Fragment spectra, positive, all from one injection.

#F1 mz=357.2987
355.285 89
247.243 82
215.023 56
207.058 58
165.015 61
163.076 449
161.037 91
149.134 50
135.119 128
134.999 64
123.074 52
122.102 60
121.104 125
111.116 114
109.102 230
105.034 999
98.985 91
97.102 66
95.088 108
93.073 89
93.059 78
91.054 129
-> The ion is C21H41O4+. tR 8.4 min.
Peak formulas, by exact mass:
m/z 111.116 C8H15+
m/z 105.034 C7H5O+
m/z 91.054 C7H7+

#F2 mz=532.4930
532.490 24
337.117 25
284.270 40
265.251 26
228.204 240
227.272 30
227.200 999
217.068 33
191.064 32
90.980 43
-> C31H66NO5+; most likely C31H62O5 as [M+NH4]+. No structure assigned. Likely class: Fatty Acyls. tR 11.6 min.
Peak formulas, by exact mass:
m/z 532.490 precursor
m/z 227.200 C14H27O2+
Candidates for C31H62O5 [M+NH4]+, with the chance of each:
2-[2-(2-tridecoxyethoxy)ethoxy]ethyl dodecanoate, CCCCCCCCCCCCCOCCOCCOCCOC(=O)CCCCCCCCCCC: 0.35
none of these: 0.65

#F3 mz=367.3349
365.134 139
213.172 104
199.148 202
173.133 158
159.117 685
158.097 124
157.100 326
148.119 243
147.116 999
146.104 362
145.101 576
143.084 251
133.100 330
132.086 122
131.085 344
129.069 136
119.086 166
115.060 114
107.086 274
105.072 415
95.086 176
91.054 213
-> The ion is C27H43+. Likely class: Steroids and steroid derivatives. tR 9.3 min.
Peak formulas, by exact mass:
m/z 199.148 C15H19+
m/z 173.133 C13H17+
m/z 159.117 C12H15+
m/z 157.100 C12H13+
m/z 147.116 C11H15+
m/z 145.101 C11H13+
m/z 143.084 C11H11+
m/z 131.085 C10H11+
m/z 129.069 C10H9+
m/z 95.086 C7H11+
m/z 91.054 C7H7+
Candidates, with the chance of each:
7alpha-Hydroxycholesterol, CC(C)CCCC(C)C1CCC2C3C(O)C=C4CC(O)CCC4(C)C3CCC12C as [M+H-2H2O]+: 0.09
CC(C)CCCC(C)C1CCC2C3C=CC4=CC=CCC4(C)C3CCC12C as [M+H]+: 0.06
CC(C)=CCCC(C)C1CCC2C3CC=C4C=CCCC4(C)C3CCC12C as [M+H]+: 0.03
none of these: 0.82

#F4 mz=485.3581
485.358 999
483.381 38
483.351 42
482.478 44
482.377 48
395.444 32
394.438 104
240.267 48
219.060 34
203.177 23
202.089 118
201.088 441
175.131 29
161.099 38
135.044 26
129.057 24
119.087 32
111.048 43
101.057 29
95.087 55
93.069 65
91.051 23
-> C29H50NaO4+; most likely C29H50O4 as [M+Na]+. No structure assigned. This ion alone may not settle the call. tR 10.6 min.
Peak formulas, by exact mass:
m/z 485.358 precursor
m/z 201.088 C11H14NaO2+
m/z 135.044 C8H7O2+
m/z 93.069 C7H9+

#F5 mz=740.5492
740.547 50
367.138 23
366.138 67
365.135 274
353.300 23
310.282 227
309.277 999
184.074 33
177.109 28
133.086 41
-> C38H78NO12+; most likely C38H74O12 as [M+NH4]+. No structure assigned. tR 8.8 min.
Peak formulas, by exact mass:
m/z 740.547 precursor
m/z 309.277 C20H37O2+
m/z 133.086 C6H13O3+
Candidates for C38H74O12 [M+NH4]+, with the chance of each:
CCCCCCCCC=CCCCCCCCC(=O)OCCOCCOCCOCCOCCOCCOCCOCCOCCOCCO (in silico): 0.22
none of these: 0.78

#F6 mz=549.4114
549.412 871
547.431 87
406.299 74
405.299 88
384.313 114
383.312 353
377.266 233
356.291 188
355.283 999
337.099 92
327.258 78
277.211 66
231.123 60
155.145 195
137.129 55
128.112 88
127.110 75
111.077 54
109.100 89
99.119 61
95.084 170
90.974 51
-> C31H58NaO6+; most likely C31H58O6 as [M+Na]+. No structure assigned. Likely class: Glycerolipids. tR 11.6 min.
Peak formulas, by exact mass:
m/z 549.412 precursor
m/z 383.312 C21H44NaO4+
m/z 377.266 C21H38NaO4+
m/z 231.123 C11H19O5+
m/z 111.077 C5H12NaO+
m/z 109.100 C8H13+
m/z 95.084 C7H11+

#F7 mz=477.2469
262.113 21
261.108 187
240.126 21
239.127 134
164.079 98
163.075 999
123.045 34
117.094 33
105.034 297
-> The ion is C26H37O8+. Likely class: Benzene and substituted derivatives. tR 4.9 min.
Peak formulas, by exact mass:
m/z 239.127 C13H19O4+
m/z 163.075 C10H11O2+
m/z 105.034 C7H5O+
Candidates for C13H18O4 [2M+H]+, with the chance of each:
1-(2-hydroxypropoxy)propan-2-yl benzoate, CC(O)COCC(C)OC(=O)c1ccccc1: 0.30
3-(3-hydroxypropoxy)propyl benzoate, O=C(OCCCOCCCO)c1ccccc1: 0.12
1-(1-hydroxypropan-2-yloxy)propan-2-yl benzoate, CC(CO)OCC(C)OC(=O)c1ccccc1: 0.08
2-(2-hydroxypropoxy)propyl benzoate, CC(O)COC(C)COC(=O)c1ccccc1: 0.07
none of these: 0.43

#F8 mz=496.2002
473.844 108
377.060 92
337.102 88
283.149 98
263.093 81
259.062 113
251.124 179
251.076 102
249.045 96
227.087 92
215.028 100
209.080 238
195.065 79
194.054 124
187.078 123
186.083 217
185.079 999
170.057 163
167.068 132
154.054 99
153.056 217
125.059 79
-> The ion is C20H34NO13+. tR 3.1 min.
Peak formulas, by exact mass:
m/z 259.062 C17H9NO2+•
m/z 251.076 C9H15O8+
m/z 249.045 C5H13O11+
m/z 209.080 C11H13O4+
m/z 195.065 C10H11O4+
m/z 185.079 C9H13O4+
m/z 170.057 C8H10O4+•
m/z 153.056 C11H7N+•
m/z 125.059 C7H9O2+

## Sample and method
Organism or sample type: Homo sapiens
Instrument: maXis
Study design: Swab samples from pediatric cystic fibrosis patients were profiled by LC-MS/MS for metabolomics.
Clinical group: pediatric cystic fibrosis
Method: maXis LC-MS/MS
Project: Pediatric CF samples
